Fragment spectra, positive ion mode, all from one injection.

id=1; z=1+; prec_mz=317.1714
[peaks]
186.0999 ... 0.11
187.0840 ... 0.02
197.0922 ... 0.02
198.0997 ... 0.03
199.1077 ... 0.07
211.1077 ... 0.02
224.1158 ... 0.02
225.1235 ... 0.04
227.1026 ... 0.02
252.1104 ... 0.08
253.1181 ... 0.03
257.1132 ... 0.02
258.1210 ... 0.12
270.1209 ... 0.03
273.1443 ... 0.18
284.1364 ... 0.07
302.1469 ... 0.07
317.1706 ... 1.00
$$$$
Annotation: C14H25N2O6+; most likely C14H24N2O6 as [M+H]+. No structure assigned. Confidence 0.99. Elutes at 38 s.
Peak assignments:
- 197.0922 C9H13N2O3+
- 198.0997 C9H14N2O3+•
- 199.1077 C9H15N2O3+
- 211.1077 C10H15N2O3+
- 224.1158 C11H16N2O3+•
- 225.1235 C11H17N2O3+ loss of C3H8O3
- 227.1026 C10H15N2O4+ loss of C4H10O2
- 252.1104 C12H16N2O4+•
- 253.1181 C12H17N2O4+ loss of C2H8O2
- 257.1132 C11H17N2O5+ loss of C3H8O
- 258.1210 C11H18N2O5+•
- 270.1209 C12H18N2O5+•
- 273.1443 C12H21N2O5+ loss of C2H4O
- 284.1364 C13H20N2O5+•
- 302.1469 C13H22N2O6+•
- 317.1706 C14H25N2O6+ (precursor)

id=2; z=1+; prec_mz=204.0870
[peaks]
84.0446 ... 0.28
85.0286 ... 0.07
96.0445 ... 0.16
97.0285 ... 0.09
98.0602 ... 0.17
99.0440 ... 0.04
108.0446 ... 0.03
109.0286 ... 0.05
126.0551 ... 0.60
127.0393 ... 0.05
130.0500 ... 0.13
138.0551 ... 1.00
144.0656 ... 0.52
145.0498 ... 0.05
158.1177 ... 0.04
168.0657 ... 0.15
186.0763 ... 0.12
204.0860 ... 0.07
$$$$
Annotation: The ion is C8H14NO5+. Possibly formed in the source. Confidence 1.00. Elutes at 43 s.
Peak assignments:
- 84.0446 C4H6NO+
- 85.0286 C4H5O2+
- 96.0445 C5H6NO+
- 97.0285 C5H5O2+
- 98.0602 C5H8NO+
- 109.0286 C6H5O2+ loss of C2H9NO3
- 126.0551 C6H8NO2+ loss of C2H6O3
- 127.0393 C6H7O3+ loss of C2H7NO2
- 130.0500 C5H8NO3+ loss of C3H6O2
- 138.0551 C7H8NO2+ loss of CH6O3
- 144.0656 C6H10NO3+ loss of C2H4O2
- 145.0498 C6H9O4+ loss of C2H5NO
- 168.0657 C8H10NO3+ loss of 2 H2O
- 186.0763 C8H12NO4+ loss of H2O
- 204.0860 C8H14NO5+ (precursor)

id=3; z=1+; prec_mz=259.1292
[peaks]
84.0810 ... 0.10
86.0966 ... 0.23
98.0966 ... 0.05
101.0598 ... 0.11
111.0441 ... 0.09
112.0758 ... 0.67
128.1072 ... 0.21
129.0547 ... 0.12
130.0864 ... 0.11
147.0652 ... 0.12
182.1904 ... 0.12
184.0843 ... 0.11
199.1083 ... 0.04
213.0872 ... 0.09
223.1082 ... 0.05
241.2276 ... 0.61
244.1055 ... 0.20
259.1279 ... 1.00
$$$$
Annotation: C11H19N2O5+; most likely C11H18N2O5 as [M+H]+. No structure assigned. Confidence 0.92. Elutes at 41 s.
Peak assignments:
- 84.0810 C5H10N+
- 86.0966 C5H12N+
- 98.0966 C6H12N+
- 101.0598 C5H9O2+
- 111.0441 C6H7O2+
- 112.0758 C6H10NO+
- 128.1072 C7H14NO+
- 129.0547 C6H9O3+
- 130.0864 C6H12NO2+
- 147.0652 C6H11O4+
- 184.0843 C8H12N2O3+•
- 199.1083 C9H15N2O3+ loss of C2H4O2
- 213.0872 C9H13N2O4+ loss of C2H6O
- 223.1082 C11H15N2O3+ loss of 2 H2O
- 244.1055 C10H16N2O5+•
- 259.1279 C11H19N2O5+ (precursor)

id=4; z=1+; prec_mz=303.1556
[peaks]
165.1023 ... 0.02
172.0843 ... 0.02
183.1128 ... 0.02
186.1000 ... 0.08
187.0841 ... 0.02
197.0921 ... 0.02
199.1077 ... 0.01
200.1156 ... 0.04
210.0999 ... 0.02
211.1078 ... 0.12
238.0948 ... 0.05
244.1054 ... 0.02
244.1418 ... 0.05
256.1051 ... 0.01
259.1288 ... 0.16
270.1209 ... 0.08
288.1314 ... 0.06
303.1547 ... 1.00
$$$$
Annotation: C13H23N2O6+; most likely C13H22N2O6 as [M+H]+. No structure assigned. Confidence 0.94. Elutes at 38 s.
Peak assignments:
- 165.1023 C9H13N2O+
- 183.1128 C9H15N2O2+
- 197.0921 C9H13N2O3+
- 199.1077 C9H15N2O3+
- 210.0999 C10H14N2O3+•
- 211.1078 C10H15N2O3+ loss of C3H8O3
- 238.0948 C11H14N2O4+•
- 259.1288 C11H19N2O5+ loss of C2H4O
- 270.1209 C12H18N2O5+•
- 288.1314 C12H20N2O6+•
- 303.1547 C13H23N2O6+ (precursor)

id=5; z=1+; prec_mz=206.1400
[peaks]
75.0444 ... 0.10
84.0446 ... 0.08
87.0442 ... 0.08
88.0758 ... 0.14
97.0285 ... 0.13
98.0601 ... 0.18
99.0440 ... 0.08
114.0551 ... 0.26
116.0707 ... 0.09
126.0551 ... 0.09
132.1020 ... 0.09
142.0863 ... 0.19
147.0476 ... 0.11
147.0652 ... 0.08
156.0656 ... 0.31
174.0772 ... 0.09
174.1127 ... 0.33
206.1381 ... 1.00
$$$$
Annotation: The ion is C9H20NO4+. Confidence 0.91. Elutes at 40 s.
Peak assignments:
- 75.0444 C3H7O2+
- 84.0446 C4H6NO+
- 87.0442 C4H7O2+
- 88.0758 C4H10NO+
- 97.0285 C5H5O2+
- 98.0601 C5H8NO+
- 99.0440 C5H7O2+
- 116.0707 C5H10NO2+ loss of C4H10O2
- 126.0551 C6H8NO2+ loss of C3H12O2
- 132.1020 C6H14NO2+ loss of C3H6O2
- 142.0863 C7H12NO2+ loss of C2H8O2
- 147.0652 C6H11O4+ loss of C3H9N
- 174.1127 C8H16NO3+ loss of CH4O
- 206.1381 C9H20NO4+ (precursor)

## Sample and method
Source given for the study: environmental samples
Acquired on: Q Exactive
Study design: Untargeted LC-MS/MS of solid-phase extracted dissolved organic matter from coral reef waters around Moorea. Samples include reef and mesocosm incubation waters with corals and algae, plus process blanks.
Setting: coral reef, Moorea
Material: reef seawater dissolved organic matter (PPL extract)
Extract: solid-phase extraction (PPL)
Title: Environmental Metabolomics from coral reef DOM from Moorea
